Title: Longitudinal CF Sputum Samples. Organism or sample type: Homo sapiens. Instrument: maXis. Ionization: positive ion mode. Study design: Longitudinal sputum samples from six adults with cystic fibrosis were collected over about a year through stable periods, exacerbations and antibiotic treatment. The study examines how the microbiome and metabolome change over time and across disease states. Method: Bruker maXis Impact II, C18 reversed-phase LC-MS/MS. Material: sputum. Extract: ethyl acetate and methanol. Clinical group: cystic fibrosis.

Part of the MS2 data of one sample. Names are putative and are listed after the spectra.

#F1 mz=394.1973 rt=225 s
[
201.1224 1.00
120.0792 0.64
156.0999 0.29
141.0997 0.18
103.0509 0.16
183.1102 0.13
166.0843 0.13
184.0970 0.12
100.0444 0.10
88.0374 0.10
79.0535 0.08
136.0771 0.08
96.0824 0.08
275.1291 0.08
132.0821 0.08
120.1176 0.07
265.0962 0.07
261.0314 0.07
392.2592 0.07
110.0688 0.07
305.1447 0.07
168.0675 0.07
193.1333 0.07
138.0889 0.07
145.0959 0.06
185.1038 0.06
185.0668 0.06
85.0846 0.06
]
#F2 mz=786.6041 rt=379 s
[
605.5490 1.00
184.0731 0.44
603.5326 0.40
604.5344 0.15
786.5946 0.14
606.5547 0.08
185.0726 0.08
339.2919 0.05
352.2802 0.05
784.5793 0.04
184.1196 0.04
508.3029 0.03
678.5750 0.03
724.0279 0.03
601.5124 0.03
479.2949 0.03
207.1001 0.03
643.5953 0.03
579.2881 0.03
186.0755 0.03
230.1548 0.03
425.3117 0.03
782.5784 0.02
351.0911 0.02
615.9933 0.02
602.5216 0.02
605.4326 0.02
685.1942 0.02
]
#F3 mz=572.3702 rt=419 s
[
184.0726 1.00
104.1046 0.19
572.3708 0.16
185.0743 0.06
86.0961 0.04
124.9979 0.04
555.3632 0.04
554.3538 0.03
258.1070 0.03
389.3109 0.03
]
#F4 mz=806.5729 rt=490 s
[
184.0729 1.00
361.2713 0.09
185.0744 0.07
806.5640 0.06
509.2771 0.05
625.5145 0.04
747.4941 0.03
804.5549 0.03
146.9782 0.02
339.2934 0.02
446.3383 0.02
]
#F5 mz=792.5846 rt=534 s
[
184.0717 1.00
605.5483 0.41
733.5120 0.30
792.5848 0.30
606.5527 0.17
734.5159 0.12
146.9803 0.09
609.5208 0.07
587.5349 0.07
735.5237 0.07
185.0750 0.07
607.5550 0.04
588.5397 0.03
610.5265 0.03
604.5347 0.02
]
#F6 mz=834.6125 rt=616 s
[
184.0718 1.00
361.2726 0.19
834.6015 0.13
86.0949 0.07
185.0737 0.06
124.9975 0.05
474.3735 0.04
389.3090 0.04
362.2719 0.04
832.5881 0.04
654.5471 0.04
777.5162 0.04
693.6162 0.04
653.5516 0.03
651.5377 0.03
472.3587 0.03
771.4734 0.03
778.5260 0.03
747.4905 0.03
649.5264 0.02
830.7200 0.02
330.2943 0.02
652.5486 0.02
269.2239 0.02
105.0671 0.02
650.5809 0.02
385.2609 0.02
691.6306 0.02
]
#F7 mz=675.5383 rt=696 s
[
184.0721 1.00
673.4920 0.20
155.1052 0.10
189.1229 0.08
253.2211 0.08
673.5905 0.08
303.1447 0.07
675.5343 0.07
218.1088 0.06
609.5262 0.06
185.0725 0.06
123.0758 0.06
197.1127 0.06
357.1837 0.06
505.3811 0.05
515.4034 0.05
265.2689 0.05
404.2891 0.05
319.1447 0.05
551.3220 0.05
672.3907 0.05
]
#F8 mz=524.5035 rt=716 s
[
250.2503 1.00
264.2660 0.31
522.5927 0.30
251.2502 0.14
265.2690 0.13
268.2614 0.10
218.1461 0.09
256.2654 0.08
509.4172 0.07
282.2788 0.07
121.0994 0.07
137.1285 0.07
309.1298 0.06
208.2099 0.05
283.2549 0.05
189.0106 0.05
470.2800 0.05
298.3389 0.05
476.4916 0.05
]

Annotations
F1 (394.1973): Ion C19H28N3O6+, likely [M+H]+ of C19H27N3O6; structure open.
Possible structures for C19H27N3O6 [M+H]+ (probability): Asp-Leu-Phe, CC(C)CC(NC(=O)C(N)CC(=O)O)C(=O)NC(Cc1ccccc1)C(=O)O (0.08); Glu-Val-Phe, CC(C)C(NC(=O)C(N)CCC(=O)O)C(=O)NC(Cc1ccccc1)C(=O)O (0.07); Leu-Asp-Phe, CC(C)CC(N)C(=O)NC(CC(=O)O)C(=O)NC(Cc1ccccc1)C(=O)O (0.05); Asp-Ile-Phe, CCC(C)C(NC(=O)C(N)CC(=O)O)C(=O)NC(Cc1ccccc1)C(=O)O (0.04); not listed (0.76)
Peaks: 79.0535 = C6H7+; 120.0792 = C8H10N+; 145.0959 = C6H13N2O2+; 156.0999 = C8H14NO2+; 166.0843 = C9H12NO2+; 201.1224 = C9H17N2O3+ (loss of C10H11NO3); 265.0962 = C16H13N2O2+ (loss of C3H15NO4)
F2 (786.6041): No confident match or formula.
F3 (572.3702): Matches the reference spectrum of LPC 22:4: C30H54NO7P, ion [M+H]+. (lysophosphatidylcholine)
F4 (806.5729): Ion C46H81NO8P+, likely [M+H]+ of C46H80NO8P; structure open. Class: Glycerophospholipids.
Peaks: 361.2713 = C23H37O3+; 806.5640 = C46H81NO8P+ precursor
F5 (792.5846): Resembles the [M+Na]+ spectrum of PC 36:1 (m/z 810.5983); the precursor differs by -H2O. (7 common, 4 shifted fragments) That gives C44H84NNaO7P+. Treat the relationship as a lead only.
Peaks: 146.9803 = C2H5NaO4P+; 609.5208 = C41H69O3+ (loss of C3H15NNaO4P); 733.5120 = C41H75NaO7P+ (loss of C3H9N); 792.5848 = C44H84NNaO7P+ precursor
F6 (834.6125): Composition C47H90KNO6P+; not identified further. This ion alone may not settle the call.
Peaks: 86.0949 = C5H12N+; 361.2726 = C23H37O3+; 834.6015 = C47H90KNO6P+ precursor
F7 (675.5383): Ion C37H76N2O6P+, likely [M+H]+ of C37H75N2O6P; structure open.
Peaks: 123.0758 = C3H11N2O3+; 155.1052 = C9H15O2+; 189.1229 = C8H17N2O3+; 303.1447 = C13H24N2O4P+; 404.2891 = C21H43NO4P+; 675.5343 = C37H76N2O6P+ precursor
F8 (524.5035): Cer 33:1;O2, C33H65NO3, [M+H]+; ceramide by its class-specific fragments.
Peaks: 121.0994 = C9H13+; 250.2503 = C17H32N+; 264.2660 = C18H34N+; 268.2614 = C17H34NO+
